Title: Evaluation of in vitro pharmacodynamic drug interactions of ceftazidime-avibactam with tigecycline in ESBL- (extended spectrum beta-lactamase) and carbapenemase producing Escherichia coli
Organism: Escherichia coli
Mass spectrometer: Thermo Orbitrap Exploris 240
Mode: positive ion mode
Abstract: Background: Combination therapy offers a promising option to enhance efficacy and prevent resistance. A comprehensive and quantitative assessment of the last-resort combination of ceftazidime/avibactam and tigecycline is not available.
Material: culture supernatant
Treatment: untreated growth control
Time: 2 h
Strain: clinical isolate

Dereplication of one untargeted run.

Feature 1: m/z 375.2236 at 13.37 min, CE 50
mz[276.1552]=8 = C11H22N3O5+ loss of C5H9NO,mz[259.1294]=3,mz[129.1021]=88 = C6H13N2O+,mz[84.0807]=100 = C5H10N+,mz[72.0806]=22 = C4H10N+,mz[55.0543]=5 = C4H7+
Assignment: Likely formula C16H30N4O6 ([M+H]+, ion C16H31N4O6+).
Candidates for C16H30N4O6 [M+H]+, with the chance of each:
  Lys-Glu-Val, CC(C)C(NC(=O)C(CCC(=O)O)NC(=O)C(N)CCCCN)C(=O)O, p=0.49
  Glu-Lys-Val, CC(C)C(NC(=O)C(CCCCN)NC(=O)C(N)CCC(=O)O)C(=O)O, p=0.04
  other, p=0.47

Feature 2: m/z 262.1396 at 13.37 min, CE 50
mz[262.1411]=5 = C10H20N3O5+ precursor,mz[245.1129]=8 = C10H17N2O5+ loss of NH3,mz[147.1125]=12 = C6H15N2O2+,mz[130.0861]=21 = C6H12NO2+,mz[129.1021]=20 = C6H13N2O+,mz[101.1076]=3 = C5H13N2+,mz[84.0807]=100 = C5H10N+,mz[74.0236]=10,mz[70.0288]=6
Assignment: Level 3: related to the [M+H]+ ion of Lysyl-serine, NCCCCC(N)C(=O)NC(CO)C(=O)O, with +CO (+27.9949 Da). Formula C10H19N3O5, [M+H]+. Treat the relationship as a lead only.

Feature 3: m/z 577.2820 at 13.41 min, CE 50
mz[565.3827]=22,mz[377.1663]=33 = C14H25N4O8+,mz[325.1383]=22 = C15H21N2O6+,mz[299.7924]=23,mz[262.1427]=35 = C15H20NO3+,mz[226.1194]=21,mz[173.1285]=39 = C8H17N2O2+,mz[130.0859]=36 = C6H12NO2+,mz[129.1029]=58 = C6H13N2O+,mz[84.0805]=100 = C5H10N+,mz[72.0807]=34 = C4H10N+,mz[70.0651]=27 = C4H8N+
Assignment: Likely formula C23H40N6O11 ([M+H]+, ion C23H41N6O11+).
Candidates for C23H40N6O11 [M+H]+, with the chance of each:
  CC(C)C(NC(=O)C(N)C(C)O)C(=O)NC(CC(=O)O)C(=O)NC(CC(=O)O)C(=O)NC(CCCCN)C(=O)O (in silico), p=0.16
  other, p=0.84

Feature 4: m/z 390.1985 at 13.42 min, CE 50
mz[390.2010]=18 = C15H28N5O7+ precursor,mz[374.9341]=11,mz[266.8858]=11,mz[173.0557]=23 = C6H9N2O4+,mz[147.1133]=33 = C6H15N2O2+,mz[145.0611]=26 = C5H9N2O3+,mz[130.0865]=31 = C6H12NO2+,mz[129.1029]=30 = C6H13N2O+,mz[84.0807]=100 = C5H10N+,mz[70.0650]=14 = C4H8N+
Assignment: Likely formula C15H27N5O7 ([M+H]+, ion C15H28N5O7+).

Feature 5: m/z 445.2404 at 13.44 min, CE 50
mz[260.1239]=19 = C10H18N3O5+,mz[255.0332]=9,mz[129.1020]=20 = C6H13N2O+,mz[127.0867]=18 = C6H11N2O+,mz[117.9246]=8,mz[112.0428]=8,mz[85.0881]=10,mz[84.0806]=100 = C5H10N+,mz[70.0650]=85 = C4H8N+
Assignment: Likely formula C18H32N6O7 ([M+H]+, ion C18H33N6O7+). Class: Polypeptides.

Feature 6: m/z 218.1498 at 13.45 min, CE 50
mz[218.1509]=4 = C9H20N3O3+ precursor,mz[147.1125]=17 = C6H15N2O2+ loss of C3H5NO,mz[130.0862]=30 = C6H12NO2+ loss of C3H8N2O,mz[129.1021]=18 = C6H13N2O+ loss of C3H7NO2,mz[84.0807]=100 = C5H10N+
Assignment: Ion formula C9H20N3O3+; adduct and structure open.

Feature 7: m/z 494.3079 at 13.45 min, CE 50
mz[235.1198]=14,mz[231.1241]=12 = C12H15N4O+,mz[221.1409]=9,mz[183.1496]=9 = C10H19N2O+,mz[156.0770]=49 = C6H10N3O2+,mz[129.1022]=48 = C6H13N2O+,mz[117.9754]=6,mz[110.0712]=100 = C5H8N3+,mz[93.9992]=6,mz[86.0967]=15 = C5H12N+,mz[84.0806]=60 = C5H10N+,mz[70.0650]=66 = C4H8N+
Assignment: Ion formula C23H40N7O5+; adduct and structure open.

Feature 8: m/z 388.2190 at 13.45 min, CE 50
mz[377.2838]=5,mz[317.1836]=6,mz[260.1606]=7 = C11H22N3O4+,mz[250.7857]=4,mz[242.1496]=6 = C11H20N3O3+,mz[163.1072]=8 = C6H15N2O3+,mz[155.0817]=7 = C7H11N2O2+,mz[145.0973]=12 = C6H13N2O2+,mz[128.0706]=9 = C6H10NO2+,mz[127.0864]=9 = C6H11N2O+,mz[100.0751]=7 = C5H10NO+,mz[84.0808]=15 = C5H10N+,mz[70.0651]=100 = C4H8N+
Assignment: Likely formula C16H29N5O6 ([M+H]+, ion C16H30N5O6+). Class: Polypeptides.

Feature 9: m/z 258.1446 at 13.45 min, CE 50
mz[241.1186]=6 = C11H17N2O4+ loss of NH3,mz[240.1349]=11 = C11H18N3O3+ loss of H2O,mz[195.1131]=16 = C10H15N2O2+ loss of CH5NO2,mz[151.8046]=5,mz[149.1072]=8 = C9H13N2+,mz[129.1026]=17 = C6H13N2O+,mz[129.0666]=8 = C5H9N2O2+,mz[98.0966]=7 = C6H12N+,mz[86.0968]=6 = C5H12N+,mz[84.0807]=100 = C5H10N+,mz[84.0443]=9 = C4H6NO+,mz[83.0605]=12 = C4H7N2+,mz[70.0651]=8 = C4H8N+,mz[56.0494]=4 = C3H6N+
Assignment: Ion formula C11H20N3O4+; adduct and structure open.
Candidates, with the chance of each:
  PyroGlu-Lys, NCCCCC(NC(=O)C1CCC(=O)N1)C(=O)O as [M+H]+, p=0.07
  gamma-Glutamyllysine, NCCCCC(NC(=O)CCC(N)C(=O)O)C(=O)O as [M+H-H2O]+, p=0.04
  other, p=0.89

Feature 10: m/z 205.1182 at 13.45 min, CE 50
mz[130.0863]=16 = C6H12NO2+ loss of C2H5NO2,mz[112.0425]=6,mz[99.0556]=6 = C4H7N2O+,mz[84.0807]=100 = C5H10N+,mz[77.9315]=7
Assignment: Ion formula C8H17N2O4+; adduct and structure open.
Candidates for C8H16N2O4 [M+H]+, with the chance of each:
  CML - carboxymethyl lysine, NC(CCCCNCC(=O)O)C(=O)O, p=0.21
  other, p=0.79

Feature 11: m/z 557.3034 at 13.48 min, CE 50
mz[372.2242]=49 = C16H30N5O5+,mz[275.1718]=12,mz[226.1187]=21 = C10H16N3O3+,mz[155.0816]=31 = C7H11N2O2+,mz[147.1129]=13 = C6H15N2O2+,mz[130.0866]=18 = C6H12NO2+,mz[129.1019]=23 = C6H13N2O+,mz[129.0657]=10 = C5H9N2O2+,mz[127.0870]=16 = C6H11N2O+,mz[96.0445]=10 = C5H6NO+,mz[84.0807]=37 = C5H10N+,mz[84.0445]=15 = C4H6NO+,mz[75.0552]=24 = C2H7N2O+,mz[70.0650]=100 = C4H8N+
Assignment: Likely formula C23H40N8O8 ([M+H]+, ion C23H41N8O8+).
Candidates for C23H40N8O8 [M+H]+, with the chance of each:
  CC(NC(=O)CNC(=O)C1CCCN1C(=O)C(CCC(N)=O)NC(=O)CN)C(=O)NC(CCCCN)C(=O)O (in silico), p=0.16
  other, p=0.84

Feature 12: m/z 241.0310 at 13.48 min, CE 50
mz[195.1496]=15,mz[151.9836]=41 = C3H6NO2S2+ loss of C3H7NO2,mz[147.0204]=12,mz[122.0271]=28 = C3H8NO2S+,mz[120.0114]=99 = C3H6NO2S+,mz[86.0963]=16 = C5H12N+,mz[82.0653]=24 = C5H8N+,mz[74.0236]=100 = C2H4NO2+,mz[74.0057]=71 = C2H4NS+,mz[72.0807]=35 = C4H10N+,mz[70.0651]=32 = C4H8N+,mz[63.9258]=11,mz[55.0542]=16 = C4H7+
Assignment: C6H12N2O4S2, seen as [M+H]+; assigned to Cystine, NC(CSSCC(N)C(=O)O)C(=O)O. Class: Carboxylic acids and derivatives.
Candidates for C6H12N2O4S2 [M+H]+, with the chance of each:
  Cystine, NC(CSSCC(N)C(=O)O)C(=O)O, p=0.93
  other, p=0.07

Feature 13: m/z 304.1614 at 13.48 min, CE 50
mz[212.2372]=11,mz[176.1228]=19,mz[175.1189]=37 = C6H15N4O2+,mz[159.0960]=17,mz[158.0924]=22 = C6H12N3O2+,mz[116.0706]=29 = C5H10NO2+,mz[112.0869]=13 = C5H10N3+,mz[101.0707]=27 = C4H9N2O+,mz[91.0541]=61 = C7H7+,mz[84.0443]=19 = C4H6NO+,mz[71.0684]=24,mz[70.0650]=100 = C4H8N+,mz[60.0556]=25,mz[58.0650]=17 = C3H8N+
Assignment: Likely formula C11H21N5O5 ([M+H]+, ion C11H22N5O5+).

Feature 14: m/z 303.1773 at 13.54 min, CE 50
mz[303.1773]=34 = C11H23N6O4+ precursor,mz[268.1400]=13 = C11H18N5O3+ loss of H2O + NH3,mz[175.1190]=60 = C6H15N4O2+,mz[158.0925]=47 = C6H12N3O2+,mz[130.0974]=9 = C5H12N3O+,mz[129.0657]=14 = C5H9N2O2+,mz[116.0706]=41 = C5H10NO2+,mz[115.0865]=16 = C5H11N2O+,mz[114.0663]=9 = C4H8N3O+,mz[112.0869]=19 = C5H10N3+,mz[101.0708]=48 = C4H9N2O+,mz[72.0807]=11 = C4H10N+,mz[70.0650]=100 = C4H8N+,mz[60.0555]=22
Assignment: Ion formula C11H23N6O4+; adduct and structure open.

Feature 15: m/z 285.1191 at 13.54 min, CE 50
mz[110.0712]=100 = C5H8N3+,mz[93.0446]=9 = C5H5N2+,mz[83.0603]=11 = C4H7N2+
Assignment: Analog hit: N-Acetylhistidine | CC(=O)NC(Cc1cnc[nH]1)C(=O)O | [M+H]+ | delta +87.0320 | +C3H5NO2. Likely C11H16N4O5, observed as [M+H]+. The scaffold is a hypothesis.

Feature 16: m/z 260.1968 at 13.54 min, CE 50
mz[154.1073]=3,mz[147.1132]=11 = C6H15N2O2+,mz[130.0863]=12 = C6H12NO2+,mz[129.1023]=8 = C6H13N2O+,mz[86.0963]=23 = C5H12N+,mz[85.1089]=3,mz[84.0807]=100 = C5H10N+,mz[70.0649]=20 = C4H8N+,mz[69.0700]=4
Assignment: Likely formula C12H25N3O3 ([M+H]+, ion C12H26N3O3+). Class: Carboxylic acids and derivatives.

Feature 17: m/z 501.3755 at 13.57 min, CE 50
mz[257.1981]=3,mz[129.1023]=25 = C6H13N2O+,mz[101.1075]=4,mz[86.0963]=11 = C5H12N+,mz[84.0807]=100 = C5H10N+,mz[70.0651]=5 = C4H8N+
Assignment: Ion formula C24H49N6O5+; adduct and structure open.

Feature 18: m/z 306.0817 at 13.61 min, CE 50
mz[299.2612]=53,mz[172.0605]=50 = C7H10NO4+,mz[154.0504]=79 = C7H8NO3+,mz[126.0549]=64 = C6H8NO2+,mz[84.0445]=100 = C4H6NO+
Assignment: Ion formula C11H16NO9+; adduct and structure open.
Candidates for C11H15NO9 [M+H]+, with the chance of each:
  CC(=O)NC1C(O)OC(COC=O)C(OC=O)C1OC=O, p=0.28
  other, p=0.72

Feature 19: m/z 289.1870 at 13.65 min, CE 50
mz[218.1494]=6 = C9H20N3O3+ loss of C3H5NO,mz[166.8857]=4,mz[147.1128]=9 = C6H15N2O2+,mz[142.1386]=4,mz[130.0864]=14 = C6H12NO2+,mz[129.1020]=29 = C6H13N2O+,mz[115.0862]=6 = C5H11N2O+,mz[90.9259]=4,mz[89.9622]=4,mz[85.9015]=4,mz[84.0807]=100 = C5H10N+,mz[70.0651]=6 = C4H8N+,mz[69.0092]=4 = C2HN2O+
Assignment: Likely formula C12H24N4O4 ([M+H]+, ion C12H25N4O4+).
Candidates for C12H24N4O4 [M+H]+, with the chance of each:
  alanylalanyllysine, CC(N)C(=O)NC(C)C(=O)NC(CCCCN)C(=O)O, p=0.42
  other, p=0.58

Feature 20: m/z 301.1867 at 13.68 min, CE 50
mz[284.1984]=3,mz[173.1286]=9 = C8H17N2O2+,mz[155.1184]=3,mz[130.0863]=4,mz[129.1025]=8 = C6H13N2O+,mz[127.1231]=4 = C7H15N2+,mz[112.1122]=3,mz[110.0964]=20 = C7H12N+,mz[84.0807]=100 = C5H10N+,mz[70.0650]=20 = C4H8N+,mz[58.0650]=18 = C3H8N+
Assignment: Likely formula C13H24N4O4 ([M+H]+, ion C13H25N4O4+).
